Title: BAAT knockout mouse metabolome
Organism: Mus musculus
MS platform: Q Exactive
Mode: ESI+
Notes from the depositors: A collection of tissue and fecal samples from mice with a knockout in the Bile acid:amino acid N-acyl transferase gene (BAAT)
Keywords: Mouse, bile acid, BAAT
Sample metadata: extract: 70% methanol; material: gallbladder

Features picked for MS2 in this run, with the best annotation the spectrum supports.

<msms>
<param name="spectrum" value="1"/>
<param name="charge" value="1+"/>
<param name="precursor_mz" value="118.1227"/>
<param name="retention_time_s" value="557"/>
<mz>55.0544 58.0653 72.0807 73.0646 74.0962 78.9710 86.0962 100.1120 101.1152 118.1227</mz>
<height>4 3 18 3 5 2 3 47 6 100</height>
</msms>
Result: Ion C6H16NO+, likely [M+H]+ of C6H15NO; structure open.
Possible structures for C6H15NO [M+H]+ (probability): 0.38 N,N-Diethylethanolamine, CCN(CC)CCO | 0.07 3-(ethylamino)butan-2-ol, CCNC(C)C(C)O | 0.55 other

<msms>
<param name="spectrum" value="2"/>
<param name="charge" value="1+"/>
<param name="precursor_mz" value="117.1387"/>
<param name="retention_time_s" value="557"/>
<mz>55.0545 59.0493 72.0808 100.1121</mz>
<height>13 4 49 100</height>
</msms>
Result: Ion C6H17N2+, likely [M+H]+ of C6H16N2; structure open. Class: Organonitrogen compounds.

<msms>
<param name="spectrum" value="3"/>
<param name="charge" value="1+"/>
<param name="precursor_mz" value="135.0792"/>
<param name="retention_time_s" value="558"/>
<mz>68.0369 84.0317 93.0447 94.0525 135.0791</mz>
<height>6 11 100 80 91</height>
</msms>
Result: Not annotated.

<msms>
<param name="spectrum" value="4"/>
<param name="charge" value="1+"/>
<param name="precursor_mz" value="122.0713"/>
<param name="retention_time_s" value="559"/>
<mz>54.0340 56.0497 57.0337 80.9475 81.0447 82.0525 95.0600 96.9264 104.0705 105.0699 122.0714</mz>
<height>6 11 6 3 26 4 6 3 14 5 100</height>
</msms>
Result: Composition C6H8N3+; not identified further.

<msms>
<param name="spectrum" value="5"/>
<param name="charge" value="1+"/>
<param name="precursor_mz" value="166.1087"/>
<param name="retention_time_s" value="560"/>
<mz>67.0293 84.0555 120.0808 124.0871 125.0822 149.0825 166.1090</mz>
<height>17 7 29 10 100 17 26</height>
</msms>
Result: Composition C7H12N5+; not identified further.

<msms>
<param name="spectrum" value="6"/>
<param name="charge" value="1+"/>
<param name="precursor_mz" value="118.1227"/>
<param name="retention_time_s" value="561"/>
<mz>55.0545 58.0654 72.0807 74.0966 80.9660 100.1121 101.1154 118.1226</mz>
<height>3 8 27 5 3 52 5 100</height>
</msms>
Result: Ion C6H16NO+, likely [M+H]+ of C6H15NO; structure open.
Possible structures for C6H15NO [M+H]+ (probability): 0.38 N,N-Diethylethanolamine, CCN(CC)CCO | 0.07 3-(ethylamino)butan-2-ol, CCNC(C)C(C)O | 0.55 other

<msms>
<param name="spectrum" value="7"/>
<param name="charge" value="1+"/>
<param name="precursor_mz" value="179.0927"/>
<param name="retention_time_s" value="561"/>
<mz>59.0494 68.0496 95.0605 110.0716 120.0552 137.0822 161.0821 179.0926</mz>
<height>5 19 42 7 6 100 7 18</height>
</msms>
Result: Composition C8H11N4O+; not identified further.

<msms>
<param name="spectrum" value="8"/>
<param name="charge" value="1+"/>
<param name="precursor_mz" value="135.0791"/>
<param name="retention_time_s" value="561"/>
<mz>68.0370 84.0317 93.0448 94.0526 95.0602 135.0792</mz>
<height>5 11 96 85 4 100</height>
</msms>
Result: No confident match or formula.

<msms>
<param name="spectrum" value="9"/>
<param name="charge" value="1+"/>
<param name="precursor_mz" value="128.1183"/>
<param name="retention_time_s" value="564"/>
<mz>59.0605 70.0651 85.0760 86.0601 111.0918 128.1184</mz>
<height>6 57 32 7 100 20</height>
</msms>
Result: Ion C6H14N3+, likely [M+H]+ of C6H13N3; structure open.
Possible structures for C6H13N3 [M+H]+ (probability): 0.23 2-(2-methyl-4,5-dihydroimidazol-1-yl)ethanamine, CC1=NCCN1CCN | 0.06 (2-methyl-1,4,5,6-tetrahydropyrimidin-6-yl)methanamine, CC1=NCCC(CN)N1 | 0.04 2,6-dimethyl-1,4,5,6-tetrahydropyrimidin-4-amine, CC1=NC(N)CC(C)N1 | 0.67 other

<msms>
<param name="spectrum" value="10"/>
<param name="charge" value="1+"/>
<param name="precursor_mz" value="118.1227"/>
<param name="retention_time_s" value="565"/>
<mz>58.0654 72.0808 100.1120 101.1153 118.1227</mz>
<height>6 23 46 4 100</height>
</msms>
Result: Ion C6H16NO+, likely [M+H]+ of C6H15NO; structure open. Class: Organonitrogen compounds.
Possible structures for C6H15NO [M+H]+ (probability): 0.11 N,N-Diethylethanolamine, CCN(CC)CCO | 0.89 other

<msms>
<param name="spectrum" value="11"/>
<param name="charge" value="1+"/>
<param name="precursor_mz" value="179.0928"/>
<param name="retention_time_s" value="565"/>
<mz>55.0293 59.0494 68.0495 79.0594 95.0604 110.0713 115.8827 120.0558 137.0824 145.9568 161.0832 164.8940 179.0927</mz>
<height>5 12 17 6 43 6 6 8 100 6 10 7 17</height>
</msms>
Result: Composition C8H11N4O+; not identified further.

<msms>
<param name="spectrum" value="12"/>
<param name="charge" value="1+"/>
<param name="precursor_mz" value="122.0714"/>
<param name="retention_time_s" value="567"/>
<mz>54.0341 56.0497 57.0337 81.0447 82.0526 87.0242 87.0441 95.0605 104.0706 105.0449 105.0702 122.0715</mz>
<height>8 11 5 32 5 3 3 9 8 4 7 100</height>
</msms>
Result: Composition C6H8N3+; not identified further.

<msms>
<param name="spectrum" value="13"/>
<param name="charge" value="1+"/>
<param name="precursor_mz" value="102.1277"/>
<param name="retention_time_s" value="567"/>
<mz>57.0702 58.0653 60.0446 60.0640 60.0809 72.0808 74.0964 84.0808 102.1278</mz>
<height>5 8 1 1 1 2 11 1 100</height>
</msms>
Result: Composition C6H16N+; not identified further. Class: Organonitrogen compounds.

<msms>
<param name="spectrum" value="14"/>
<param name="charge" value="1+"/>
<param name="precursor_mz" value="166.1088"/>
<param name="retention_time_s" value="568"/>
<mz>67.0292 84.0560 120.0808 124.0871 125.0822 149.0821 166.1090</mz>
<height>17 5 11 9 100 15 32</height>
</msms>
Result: Composition C7H12N5+; not identified further.

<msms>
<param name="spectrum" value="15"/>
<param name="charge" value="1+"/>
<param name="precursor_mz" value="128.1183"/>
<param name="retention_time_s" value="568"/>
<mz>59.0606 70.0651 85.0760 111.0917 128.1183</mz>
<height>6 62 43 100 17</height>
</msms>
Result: Ion C6H14N3+, likely [M+H]+ of C6H13N3; structure open.
Possible structures for C6H13N3 [M+H]+ (probability): 0.23 2-(2-methyl-4,5-dihydroimidazol-1-yl)ethanamine, CC1=NCCN1CCN | 0.06 (2-methyl-1,4,5,6-tetrahydropyrimidin-6-yl)methanamine, CC1=NCCC(CN)N1 | 0.04 2,6-dimethyl-1,4,5,6-tetrahydropyrimidin-4-amine, CC1=NC(N)CC(C)N1 | 0.67 other

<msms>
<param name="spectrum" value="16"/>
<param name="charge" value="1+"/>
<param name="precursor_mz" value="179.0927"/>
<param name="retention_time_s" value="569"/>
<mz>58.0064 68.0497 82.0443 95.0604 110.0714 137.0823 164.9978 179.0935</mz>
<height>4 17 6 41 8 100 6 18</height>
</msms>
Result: Ion C8H11N4O+, likely [M+H]+ of C8H10N4O; structure open.

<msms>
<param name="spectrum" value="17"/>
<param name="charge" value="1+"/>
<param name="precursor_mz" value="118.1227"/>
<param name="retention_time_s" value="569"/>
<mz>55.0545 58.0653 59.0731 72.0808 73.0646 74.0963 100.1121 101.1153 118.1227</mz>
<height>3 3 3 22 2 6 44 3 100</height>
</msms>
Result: Ion C6H16NO+, likely [M+H]+ of C6H15NO; structure open.
Possible structures for C6H15NO [M+H]+ (probability): 0.38 N,N-Diethylethanolamine, CCN(CC)CCO | 0.07 3-(ethylamino)butan-2-ol, CCNC(C)C(C)O | 0.55 other

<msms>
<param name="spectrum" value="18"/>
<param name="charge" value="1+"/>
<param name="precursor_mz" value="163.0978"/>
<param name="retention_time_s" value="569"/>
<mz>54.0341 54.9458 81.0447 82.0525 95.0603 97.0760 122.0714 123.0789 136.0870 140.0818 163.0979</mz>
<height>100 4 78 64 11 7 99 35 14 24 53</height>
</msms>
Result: Composition C8H11N4+; not identified further.
